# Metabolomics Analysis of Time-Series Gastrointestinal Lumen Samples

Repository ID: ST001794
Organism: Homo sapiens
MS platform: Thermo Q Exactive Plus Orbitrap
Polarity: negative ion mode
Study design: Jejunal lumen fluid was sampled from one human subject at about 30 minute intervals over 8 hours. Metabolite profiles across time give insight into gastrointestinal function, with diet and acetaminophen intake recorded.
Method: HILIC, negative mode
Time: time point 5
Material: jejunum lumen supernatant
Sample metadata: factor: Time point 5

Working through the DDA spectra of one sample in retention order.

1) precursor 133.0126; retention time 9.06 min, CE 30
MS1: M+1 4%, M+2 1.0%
mz=115.0021 int=100 C4H3O4- / mz=71.0123 int=72 C3H3O2- / mz=133.0126 int=28 C4H5O5- (precursor) / mz=72.9915 int=12 C2HO3- / mz=89.0229 int=9 C3H5O3-
Assignment: Composition C4H5O5-; not identified further. Estimated probability 0.92.

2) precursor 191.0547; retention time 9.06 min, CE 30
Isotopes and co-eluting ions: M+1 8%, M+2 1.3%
mz=191.0547 int=100 C7H11O6- (precursor) / mz=85.0279 int=10 C4H5O2- / mz=127.0385 int=2 C6H7O3- / mz=87.0073 int=2 C3H3O3- / mz=93.0331 int=2 C6H5O- / mz=102.9472 int=2 / mz=59.0123 int=1 C2H3O2- acetate or sugar cross-ring ion / mz=111.0073 int=1 / mz=173.0441 int=1 C7H9O5- / mz=133.0126 int=1 / mz=71.0121 int=1 C3H3O2- / mz=57.0330 int=1 / mz=111.0437 int=1 C6H7O2-
Assignment: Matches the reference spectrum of Quinic acid. Formula C7H12O6, ion [M-H]-, structure O=C(O)C1(O)CC(O)C(O)C(O)C1. Isomers are not excluded.

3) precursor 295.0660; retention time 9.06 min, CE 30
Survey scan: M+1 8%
mz=71.0122 int=100 C3H3O2- / mz=59.0123 int=92 C2H3O2- / mz=89.0228 int=84 C3H5O3- / mz=115.0020 int=74 C4H3O4- / mz=133.0123 int=73 C4H5O5- / mz=179.0550 int=40 C6H11O6- / mz=101.0229 int=38 C4H5O3- / mz=119.0335 int=15 C4H7O4- / mz=113.0226 int=13 C5H5O3- / mz=143.0347 int=12 C6H7O4- / mz=145.9465 int=11 / mz=295.0669 int=10 C10H15O10- (precursor) / mz=153.8280 int=10 / mz=205.9031 int=10
Assignment: Composition C10H15O10-; not identified further. Estimated probability 1.00.

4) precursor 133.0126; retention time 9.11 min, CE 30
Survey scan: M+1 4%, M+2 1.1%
mz=115.0021 int=100 C4H3O4- / mz=71.0123 int=68 C3H3O2- / mz=133.0125 int=28 C4H5O5- (precursor) / mz=72.9915 int=16 C2HO3- / mz=89.0228 int=7 C3H5O3-
Assignment: Composition C4H5O5-; not identified further. Estimated probability 0.92.

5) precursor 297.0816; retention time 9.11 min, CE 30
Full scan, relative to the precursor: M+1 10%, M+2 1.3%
mz=181.0703 int=100 C6H13O6- / mz=71.0124 int=8 C3H3O2- / mz=133.0128 int=7 C4H5O5- / mz=297.0815 int=7 C10H17O10- (precursor) / mz=115.0021 int=6 C4H3O4- / mz=89.0232 int=4 / mz=101.0231 int=3 / mz=59.0124 int=3
Assignment: Ion C10H17O10-, likely [M-H]- of C10H18O10; structure open. Estimated probability 0.99.
Ranked candidates for C10H18O10 [M-H]-: 0.25 O=C(O)CC(OCC(O)C(O)C(O)C(O)CO)C(=O)O; 0.22 O=C(O)CC(O)C(=O)OCC(O)C(O)C(O)C(O)CO; 0.11 O=C(CC(O)C(=O)O)OCC(O)C(O)C(O)C(O)CO; 0.42 other

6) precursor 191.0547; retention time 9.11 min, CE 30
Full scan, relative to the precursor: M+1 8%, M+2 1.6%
mz=191.0547 int=100 C7H11O6- (precursor) / mz=85.0279 int=9 C4H5O2- / mz=93.0330 int=2 C6H5O- / mz=102.9471 int=2 / mz=127.0386 int=2 C6H7O3- / mz=87.0072 int=2 C3H3O3- / mz=173.0444 int=2 C7H9O5- / mz=111.0070 int=1 / mz=111.0436 int=1 C6H7O2- / mz=59.0122 int=1 C2H3O2- acetate or sugar cross-ring ion / mz=71.0122 int=1 C3H3O2- / mz=109.0281 int=1 C6H5O2- / mz=146.9371 int=1
Assignment: [M-H]- of Quinic acid (C7H12O6); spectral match. O=C(O)C1(O)CC(O)C(O)C(O)C1

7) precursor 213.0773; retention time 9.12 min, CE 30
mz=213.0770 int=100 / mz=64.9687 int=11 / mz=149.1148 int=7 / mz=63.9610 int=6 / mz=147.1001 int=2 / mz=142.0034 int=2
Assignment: Not annotated.

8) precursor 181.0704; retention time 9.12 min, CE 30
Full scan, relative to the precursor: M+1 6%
mz=181.0702 int=100 C6H13O6- (precursor) / mz=59.0123 int=61 C2H3O2- / mz=71.0123 int=57 C3H3O2- / mz=101.0228 int=49 C4H5O3- / mz=89.0228 int=37 C3H5O3- / mz=73.0278 int=20 C3H5O2- / mz=113.0228 int=10 C5H5O3- / mz=85.0278 int=10 C4H5O2- / mz=163.0596 int=9 C6H11O5- / mz=161.0042 int=8 / mz=119.0331 int=4 C4H7O4- / mz=115.0383 int=3 / mz=97.0281 int=3 / mz=63.0041 int=2
Assignment: Formula C6H14O6, ion [M-H]-. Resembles Mannitol (OCC(O)C(O)C(O)C(O)CO) but not peak for peak; possibly an isomer. May be an in-source fragment of 5.

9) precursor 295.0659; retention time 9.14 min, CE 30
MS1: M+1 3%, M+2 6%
mz=89.0228 int=100 C3H5O3- / mz=59.0123 int=96 C2H3O2- / mz=133.0128 int=93 C4H5O5- / mz=71.0123 int=90 C3H3O2- / mz=179.0550 int=23 C6H11O6- / mz=115.0023 int=23 C4H3O4- / mz=101.0229 int=21 C4H5O3- / mz=119.0334 int=17 C4H7O4- / mz=113.0230 int=16 C5H5O3- / mz=182.7968 int=12 / mz=207.1708 int=12 / mz=233.2312 int=11
Assignment: Composition C10H15O10-; not identified further. Estimated probability 1.00.

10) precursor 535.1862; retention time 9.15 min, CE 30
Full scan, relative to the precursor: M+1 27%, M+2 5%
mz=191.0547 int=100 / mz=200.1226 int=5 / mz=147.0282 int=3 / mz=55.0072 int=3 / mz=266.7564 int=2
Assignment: Not annotated.

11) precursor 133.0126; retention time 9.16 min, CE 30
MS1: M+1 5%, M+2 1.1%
mz=115.0020 int=100 C4H3O4- / mz=71.0123 int=66 C3H3O2- / mz=133.0126 int=25 C4H5O5- (precursor) / mz=72.9915 int=16 C2HO3- / mz=89.0229 int=8 C3H5O3-
Assignment: Composition C4H5O5-; not identified further. Estimated probability 0.92.

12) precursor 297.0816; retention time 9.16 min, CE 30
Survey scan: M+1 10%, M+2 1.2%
mz=181.0703 int=100 C6H13O6- / mz=71.0123 int=9 C3H3O2- / mz=297.0831 int=8 C10H17O10- (precursor) / mz=115.0020 int=7 C4H3O4- / mz=133.0127 int=6 C4H5O5- / mz=101.0231 int=4 / mz=89.0230 int=4 / mz=59.0125 int=3
Assignment: Ion C10H17O10-, likely [M-H]- of C10H18O10; structure open. Estimated probability 0.99.
Ranked candidates for C10H18O10 [M-H]-: 0.25 O=C(O)CC(OCC(O)C(O)C(O)C(O)CO)C(=O)O; 0.22 O=C(O)CC(O)C(=O)OCC(O)C(O)C(O)C(O)CO; 0.11 O=C(CC(O)C(=O)O)OCC(O)C(O)C(O)C(O)CO; 0.42 other

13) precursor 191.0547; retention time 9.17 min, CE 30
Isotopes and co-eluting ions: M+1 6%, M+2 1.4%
mz=191.0547 int=100 C7H11O6- (precursor) / mz=85.0279 int=9 C4H5O2- / mz=93.0329 int=3 C6H5O- / mz=127.0385 int=2 C6H7O3- / mz=173.0443 int=2 C7H9O5- / mz=87.0072 int=2 C3H3O3- / mz=102.9473 int=2 / mz=111.0074 int=2 / mz=59.0123 int=1 C2H3O2- acetate or sugar cross-ring ion / mz=111.0431 int=1 C6H7O2- / mz=71.0122 int=1 C3H3O2- / mz=171.0286 int=1 / mz=109.0278 int=1 C6H5O2- / mz=57.0329 int=1
Assignment: C7H12O6, seen as [M-H]-. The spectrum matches Quinic acid, O=C(O)C1(O)CC(O)C(O)C(O)C1 (MSI level 2). Regioisomers cannot be ruled out by MS2. May be an in-source fragment of 10.

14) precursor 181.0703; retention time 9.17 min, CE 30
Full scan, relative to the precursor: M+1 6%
mz=181.0703 int=100 C6H13O6- (precursor) / mz=71.0122 int=61 C3H3O2- / mz=59.0123 int=60 C2H3O2- / mz=101.0227 int=59 C4H5O3- / mz=89.0228 int=43 C3H5O3- / mz=73.0279 int=22 C3H5O2- / mz=161.0049 int=9 / mz=119.0331 int=8 C4H7O4- / mz=85.0278 int=7 C4H5O2- / mz=163.0599 int=4 C6H11O5- / mz=97.0280 int=3 / mz=113.0226 int=3 C5H5O3- / mz=83.0123 int=2
Assignment: [M-H]- of C6H14O6. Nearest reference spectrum Mannitol, OCC(O)C(O)C(O)C(O)CO; the fit is partial, so an isomer is as likely. Isomers are not excluded. May be an in-source fragment of 12.

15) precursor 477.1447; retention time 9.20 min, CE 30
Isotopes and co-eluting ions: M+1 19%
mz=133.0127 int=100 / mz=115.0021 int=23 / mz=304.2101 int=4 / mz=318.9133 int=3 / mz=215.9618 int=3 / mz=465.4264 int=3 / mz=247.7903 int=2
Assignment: No annotation.

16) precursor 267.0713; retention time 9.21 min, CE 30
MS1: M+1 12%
mz=267.0710 int=100 C9H15O9- (precursor) / mz=113.0230 int=46 C5H5O3- / mz=85.0280 int=19 C4H5O2- / mz=71.0122 int=16 C3H3O2- / mz=59.0123 int=15 C2H3O2- / mz=87.0073 int=8 C3H3O3- / mz=249.0607 int=5 C9H13O8- / mz=75.0072 int=4 C2H3O3- / mz=99.0073 int=4 C4H3O3- / mz=95.0123 int=4 C5H3O2- / mz=89.0227 int=3 C3H5O3- / mz=201.1053 int=3 / mz=201.0865 int=2 / mz=98.0794 int=2
Assignment: Ion C9H15O9-, likely [M-H]- of C9H16O9; structure open. Estimated probability 0.98.
Ranked candidates for C9H16O9 [M-H]-: 0.06 O=C(O)C1OC(OCC(O)CO)C(O)C(O)C1O (in silico); 0.05 O=C(O)C1OC(C(O)C(O)CO)C(O)C(O)C1O; 0.04 O=C(O)C1OC(OC(CO)CO)C(O)C(O)C1O (in silico); 0.85 other

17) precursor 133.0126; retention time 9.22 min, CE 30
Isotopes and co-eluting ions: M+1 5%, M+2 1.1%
mz=115.0021 int=100 C4H3O4- / mz=71.0123 int=71 C3H3O2- / mz=133.0125 int=28 C4H5O5- (precursor) / mz=72.9915 int=14 C2HO3- / mz=89.0228 int=9 C3H5O3-
Assignment: Composition C4H5O5-; not identified further. Estimated probability 0.92.

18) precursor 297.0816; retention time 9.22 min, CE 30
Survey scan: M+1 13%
mz=181.0704 int=100 C6H13O6- / mz=71.0123 int=8 C3H3O2- / mz=115.0018 int=7 C4H3O4- / mz=297.0815 int=6 C10H17O10- (precursor) / mz=133.0126 int=5 C4H5O5- / mz=89.0227 int=3 / mz=101.0227 int=2 / mz=59.0122 int=2
Assignment: Ion C10H17O10-, likely [M-H]- of C10H18O10; structure open. Estimated probability 0.99.
Ranked candidates for C10H18O10 [M-H]-: 0.25 O=C(O)CC(OCC(O)C(O)C(O)C(O)CO)C(=O)O; 0.22 O=C(O)CC(O)C(=O)OCC(O)C(O)C(O)C(O)CO; 0.11 O=C(CC(O)C(=O)O)OCC(O)C(O)C(O)C(O)CO; 0.42 other

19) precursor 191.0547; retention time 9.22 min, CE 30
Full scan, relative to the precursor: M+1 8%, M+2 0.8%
mz=191.0547 int=100 C7H11O6- (precursor) / mz=85.0279 int=9 C4H5O2- / mz=127.0386 int=3 C6H7O3- / mz=93.0330 int=2 C6H5O- / mz=87.0072 int=2 C3H3O3- / mz=173.0439 int=1 C7H9O5- / mz=102.9475 int=1 / mz=111.0437 int=1 C6H7O2- / mz=59.0123 int=1 C2H3O2- acetate or sugar cross-ring ion / mz=111.0072 int=1 / mz=171.0286 int=1 / mz=71.0122 int=1 C3H3O2-
Assignment: [M-H]-, C7H12O6, C1(O)CC(O)(C(=O)O)CC(O)C1O, Quinic acid [level 2] Isomers are not excluded.

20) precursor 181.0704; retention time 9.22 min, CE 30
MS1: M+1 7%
mz=181.0702 int=100 C6H13O6- (precursor) / mz=71.0123 int=60 C3H3O2- / mz=59.0123 int=55 C2H3O2- / mz=101.0229 int=51 C4H5O3- / mz=89.0228 int=36 C3H5O3- / mz=73.0279 int=21 C3H5O2- / mz=161.0051 int=15 / mz=85.0278 int=9 C4H5O2- / mz=163.0598 int=5 C6H11O5- / mz=97.0275 int=4 / mz=119.0334 int=3 C4H7O4- / mz=83.0124 int=3 / mz=113.0229 int=2 C5H5O3- / mz=115.0385 int=2
Assignment: Tentative: Mannitol (C6H14O6, [M-H]-), OCC(O)C(O)C(O)C(O)CO, or a close isomer. Regioisomers cannot be ruled out by MS2. May be an in-source fragment of 18.
